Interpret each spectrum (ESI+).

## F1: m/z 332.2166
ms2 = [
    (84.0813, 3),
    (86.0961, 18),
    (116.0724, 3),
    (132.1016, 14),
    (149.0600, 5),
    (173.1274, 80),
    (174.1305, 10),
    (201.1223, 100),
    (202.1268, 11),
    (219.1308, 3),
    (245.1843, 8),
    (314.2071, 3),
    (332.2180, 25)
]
Likely formula C15H29N3O5 ([M+H]+, ion C15H30N3O5+). Class: Carboxylic acids and derivatives. Retention 2.1 min.
Possible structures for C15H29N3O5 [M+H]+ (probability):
Ser-Leu-Leu, CC(C)CC(NC(=O)C(CC(C)C)NC(=O)C(N)CO)C(=O)O 23%
Ser-Leu-Ile, CCC(C)C(NC(=O)C(CC(C)C)NC(=O)C(N)CO)C(=O)O 9%
Ser-Ile-Leu, CCC(C)C(NC(=O)C(N)CO)C(=O)NC(CC(C)C)C(=O)O 7%
Ser-Ile-Ile, CCC(C)C(NC(=O)C(NC(=O)C(N)CO)C(C)CC)C(=O)O 5%
other 56%
Peak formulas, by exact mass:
m/z 332.2180 precursor
m/z 245.1843 C12H25N2O3+
m/z 201.1223 C9H17N2O3+
m/z 173.1274 C8H17N2O2+
m/z 132.1016 C6H14NO2+
m/z 86.0961 C5H12N+

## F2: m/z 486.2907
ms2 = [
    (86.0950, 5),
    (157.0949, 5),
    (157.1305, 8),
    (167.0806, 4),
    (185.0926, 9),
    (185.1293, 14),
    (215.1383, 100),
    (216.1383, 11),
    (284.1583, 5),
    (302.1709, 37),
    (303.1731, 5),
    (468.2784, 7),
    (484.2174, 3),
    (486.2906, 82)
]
Likely formula C22H39N5O7 ([M+H]+, ion C22H40N5O7+). Class: Polypeptides. Retention 1.9 min.
Possible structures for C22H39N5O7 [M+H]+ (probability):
CC(C)CC(N)C(=O)NC(C)C(=O)NC(CO)C(=O)N1CCCC1C(=O)NC(C(=O)O)C(C)C (in silico) 9%
CC(C)CC(NC(=O)C(C)N)C(=O)NC(CO)C(=O)N1CCCC1C(=O)NC(C(=O)O)C(C)C (in silico) 3%
other 88%
Peak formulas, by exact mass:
m/z 486.2906 precursor
m/z 468.2784 C22H38N5O6+
m/z 284.1583 C13H22N3O4+
m/z 215.1383 C10H19N2O3+

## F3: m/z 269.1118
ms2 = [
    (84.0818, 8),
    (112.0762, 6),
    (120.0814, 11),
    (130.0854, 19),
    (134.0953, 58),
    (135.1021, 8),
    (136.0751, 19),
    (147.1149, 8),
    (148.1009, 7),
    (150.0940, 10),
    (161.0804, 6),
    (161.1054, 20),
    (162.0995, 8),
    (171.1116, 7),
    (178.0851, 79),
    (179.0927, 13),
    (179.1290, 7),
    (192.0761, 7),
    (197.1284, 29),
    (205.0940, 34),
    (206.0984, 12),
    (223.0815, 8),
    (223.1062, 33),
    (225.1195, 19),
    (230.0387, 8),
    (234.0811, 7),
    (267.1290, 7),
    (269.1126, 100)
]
Likely formula C12H16N2O5 ([M+H]+, ion C12H17N2O5+). Class: Carboxylic acids and derivatives. Retention 1.7 min.
Possible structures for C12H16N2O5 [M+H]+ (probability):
NC(CCCCn1c(C=O)ccc1C(=O)O)C(=O)O (in silico) 18%
other 82%
Peak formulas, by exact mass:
m/z 269.1126 precursor
m/z 223.1062 C11H15N2O3+
m/z 197.1284 C10H17N2O2+
m/z 179.0927 C10H13NO2+•
m/z 178.0851 C10H12NO2+
m/z 171.1116 C8H15N2O2+
m/z 161.0804 C7H13O4+
m/z 136.0751 C8H10NO+
m/z 134.0953 C9H12N+
m/z 130.0854 C6H12NO2+

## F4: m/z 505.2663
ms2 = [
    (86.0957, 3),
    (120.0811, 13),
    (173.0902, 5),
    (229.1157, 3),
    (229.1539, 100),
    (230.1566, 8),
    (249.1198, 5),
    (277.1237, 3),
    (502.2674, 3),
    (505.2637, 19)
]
Likely formula C25H36N4O7 ([M+H]+, ion C25H37N4O7+). Retention 2.4 min.
Possible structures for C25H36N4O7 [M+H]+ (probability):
CCC(C)C(NC(=O)C1CCCN1C(=O)C(Cc1ccccc1)NC(=O)C(N)CCC(=O)O)C(=O)O (in silico) 5%
CCC(C)C(NC(=O)C1CCCN1C(=O)C(CCC(=O)O)NC(=O)C(N)Cc1ccccc1)C(=O)O (in silico) 4%
CC(C)CC(NC(=O)C1CCCN1C(=O)C(CCC(=O)O)NC(=O)C(N)Cc1ccccc1)C(=O)O (in silico) 3%
CC(C)CC(NC(=O)C1CCCN1C(=O)C(Cc1ccccc1)NC(=O)C(N)CCC(=O)O)C(=O)O (in silico) 3%
other 85%
Peak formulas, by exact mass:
m/z 505.2637 precursor
m/z 229.1539 C11H21N2O3+
m/z 173.0902 C7H13N2O3+
m/z 120.0811 C8H10N+

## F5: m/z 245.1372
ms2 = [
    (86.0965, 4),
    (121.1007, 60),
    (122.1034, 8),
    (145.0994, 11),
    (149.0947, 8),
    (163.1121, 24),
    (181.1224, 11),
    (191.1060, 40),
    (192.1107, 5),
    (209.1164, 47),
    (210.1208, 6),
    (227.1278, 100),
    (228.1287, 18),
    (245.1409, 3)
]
Likely formula C12H20O5 ([M+H]+, ion C12H21O5+). Retention 2.1 min.
Peak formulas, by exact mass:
m/z 227.1278 C12H19O4+
m/z 209.1164 C12H17O3+
m/z 191.1060 C12H15O2+
m/z 181.1224 C11H17O2+
m/z 149.0947 C10H13O+
m/z 121.1007 C9H13+

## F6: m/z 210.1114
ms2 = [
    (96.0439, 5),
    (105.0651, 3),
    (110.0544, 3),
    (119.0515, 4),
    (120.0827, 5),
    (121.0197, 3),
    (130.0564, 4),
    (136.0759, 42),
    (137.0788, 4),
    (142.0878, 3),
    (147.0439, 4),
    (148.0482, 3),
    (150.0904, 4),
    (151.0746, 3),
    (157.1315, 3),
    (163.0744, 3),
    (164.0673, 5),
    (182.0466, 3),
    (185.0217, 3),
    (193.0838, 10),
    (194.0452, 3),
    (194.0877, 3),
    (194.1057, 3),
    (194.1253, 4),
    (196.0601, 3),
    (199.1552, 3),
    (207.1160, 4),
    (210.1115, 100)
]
Likely formula C11H15NO3 ([M+H]+, ion C11H16NO3+). Retention 1.6 min.
Possible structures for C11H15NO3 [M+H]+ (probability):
Tyrosine ethyl ester, CCOC(=O)C(N)Cc1ccc(O)cc1 10%
other 90%
Peak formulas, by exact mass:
m/z 210.1115 precursor
m/z 163.0744 C10H11O2+
m/z 151.0746 C9H11O2+
m/z 150.0904 C9H12NO+
m/z 147.0439 C9H7O2+
m/z 136.0759 C8H10NO+
m/z 96.0439 C5H6NO+

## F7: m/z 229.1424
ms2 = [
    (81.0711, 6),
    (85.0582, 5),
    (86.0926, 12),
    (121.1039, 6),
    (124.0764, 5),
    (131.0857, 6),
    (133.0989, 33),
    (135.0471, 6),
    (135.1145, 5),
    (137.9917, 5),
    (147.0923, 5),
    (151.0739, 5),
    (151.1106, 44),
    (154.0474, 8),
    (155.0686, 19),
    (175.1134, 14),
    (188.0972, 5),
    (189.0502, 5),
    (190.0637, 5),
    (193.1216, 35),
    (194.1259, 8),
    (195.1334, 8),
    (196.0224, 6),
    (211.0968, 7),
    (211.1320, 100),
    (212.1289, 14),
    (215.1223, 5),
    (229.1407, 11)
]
Composition C12H21O4+; not identified further. Retention 2.2 min.
Peak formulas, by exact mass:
m/z 229.1407 precursor
m/z 211.1320 C12H19O3+
m/z 193.1216 C12H17O2+
m/z 155.0686 C8H11O3+
m/z 151.1106 C10H15O+
m/z 151.0739 C9H11O2+
m/z 131.0857 C10H11+

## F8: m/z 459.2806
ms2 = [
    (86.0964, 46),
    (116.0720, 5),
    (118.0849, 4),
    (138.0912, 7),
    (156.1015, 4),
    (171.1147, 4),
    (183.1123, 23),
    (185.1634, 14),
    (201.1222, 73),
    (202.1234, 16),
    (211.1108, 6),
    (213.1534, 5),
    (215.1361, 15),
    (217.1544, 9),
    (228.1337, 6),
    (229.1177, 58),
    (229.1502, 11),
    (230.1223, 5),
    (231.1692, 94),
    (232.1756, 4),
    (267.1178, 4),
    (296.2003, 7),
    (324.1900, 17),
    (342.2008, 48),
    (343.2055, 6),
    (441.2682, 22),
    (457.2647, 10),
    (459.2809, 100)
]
Likely formula C21H38N4O7 ([M+H]+, ion C21H39N4O7+). Retention 2.1 min.
Peak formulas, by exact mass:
m/z 459.2809 precursor
m/z 441.2682 C21H37N4O6+
m/z 342.2008 C16H28N3O5+
m/z 324.1900 C16H26N3O4+
m/z 296.2003 C20H26NO+
m/z 267.1178 C9H19N2O7+
m/z 231.1692 C11H23N2O3+
m/z 229.1177 C10H17N2O4+
m/z 228.1337 C10H18N3O3+
m/z 217.1544 C10H21N2O3+
m/z 211.1108 C15H15O+
m/z 201.1222 C9H17N2O3+
m/z 185.1634 C10H21N2O+
m/z 183.1123 C9H15N2O2+
m/z 156.1015 C8H14NO2+
m/z 138.0912 C8H12NO+
m/z 118.0849 C5H12NO2+
m/z 86.0964 C5H12N+

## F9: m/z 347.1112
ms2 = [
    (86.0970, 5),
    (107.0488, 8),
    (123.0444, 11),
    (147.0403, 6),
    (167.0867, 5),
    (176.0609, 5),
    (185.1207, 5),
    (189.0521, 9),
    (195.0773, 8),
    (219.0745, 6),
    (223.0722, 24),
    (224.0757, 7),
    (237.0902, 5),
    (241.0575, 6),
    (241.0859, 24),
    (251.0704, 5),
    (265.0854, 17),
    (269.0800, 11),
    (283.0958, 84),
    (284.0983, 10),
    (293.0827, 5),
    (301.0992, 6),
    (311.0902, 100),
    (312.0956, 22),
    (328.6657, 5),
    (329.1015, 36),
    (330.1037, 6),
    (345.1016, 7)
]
Likely formula C18H18O7 ([M+H]+, ion C18H19O7+). Retention 2.7 min.
Peak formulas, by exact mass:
m/z 329.1015 C18H17O6+
m/z 311.0902 C18H15O5+
m/z 283.0958 C17H15O4+
m/z 269.0800 C16H13O4+
m/z 265.0854 C17H13O3+
m/z 241.0859 C15H13O3+
m/z 237.0902 C16H13O2+
m/z 107.0488 C7H7O+

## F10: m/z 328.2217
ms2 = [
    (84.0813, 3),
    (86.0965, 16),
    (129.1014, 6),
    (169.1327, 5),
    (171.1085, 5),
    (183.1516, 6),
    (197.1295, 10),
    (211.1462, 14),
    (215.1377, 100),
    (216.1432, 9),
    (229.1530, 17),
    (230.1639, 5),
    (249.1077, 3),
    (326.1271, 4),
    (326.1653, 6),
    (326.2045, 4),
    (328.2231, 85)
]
Likely formula C16H29N3O4 ([M+H]+, ion C16H30N3O4+). Retention 1.8 min.
Possible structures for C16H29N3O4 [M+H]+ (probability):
Ile-Pro-Val, CCC(C)C(N)C(=O)N1CCCC1C(=O)NC(C(=O)O)C(C)C 45%
Leu-Pro-Val, CC(C)CC(N)C(=O)N1CCCC1C(=O)NC(C(=O)O)C(C)C 7%
other 48%
Peak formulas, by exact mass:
m/z 328.2231 precursor
m/z 230.1639 C14H20N3+
m/z 229.1530 C11H21N2O3+
m/z 215.1377 C10H19N2O3+
m/z 169.1327 C9H17N2O+
m/z 129.1014 C6H13N2O+
m/z 86.0965 C5H12N+

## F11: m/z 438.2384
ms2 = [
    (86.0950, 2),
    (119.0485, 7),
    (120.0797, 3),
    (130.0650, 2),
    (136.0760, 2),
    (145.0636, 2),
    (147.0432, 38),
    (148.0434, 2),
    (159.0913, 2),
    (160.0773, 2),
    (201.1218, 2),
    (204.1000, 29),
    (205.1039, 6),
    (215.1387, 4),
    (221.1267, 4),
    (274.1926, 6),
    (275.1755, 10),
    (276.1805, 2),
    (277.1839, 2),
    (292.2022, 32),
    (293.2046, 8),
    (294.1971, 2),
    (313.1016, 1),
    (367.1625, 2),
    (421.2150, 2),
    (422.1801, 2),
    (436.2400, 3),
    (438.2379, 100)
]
Tentative: Dicoumaroyl Spermidine (C25H31N3O4, [M+H]+), c1(C=CC(=O)NCCCNCCCCNC(=O)C=Cc2ccc(O)cc2)ccc(O)cc1, or a close isomer. Compound class: Benzene and substituted derivatives. Retention 2.4 min.
Peak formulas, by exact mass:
m/z 438.2379 precursor
m/z 292.2022 C18H28O3+•
m/z 274.1926 C18H26O2+•
m/z 221.1267 C12H17N2O2+
m/z 204.1000 C12H14NO2+
m/z 147.0432 C9H7O2+
m/z 119.0485 C8H7O+

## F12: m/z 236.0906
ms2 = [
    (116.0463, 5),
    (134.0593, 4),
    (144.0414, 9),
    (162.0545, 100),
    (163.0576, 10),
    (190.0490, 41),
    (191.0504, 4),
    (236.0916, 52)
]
Likely formula C12H13NO4 ([M+H]+, ion C12H14NO4+). Retention 2.7 min.
Possible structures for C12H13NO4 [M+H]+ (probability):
CCOC(=O)CC1C(=O)Nc2ccc(O)cc21 (in silico) 11%
other 89%
Peak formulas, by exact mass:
m/z 236.0916 precursor
m/z 190.0490 C10H8NO3+
m/z 162.0545 C9H8NO2+

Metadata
Sample origin: Mus musculus
Instrument: maXis
Treatment: control with PIC
Material: feces
Dataset: CalTech murine model autism study
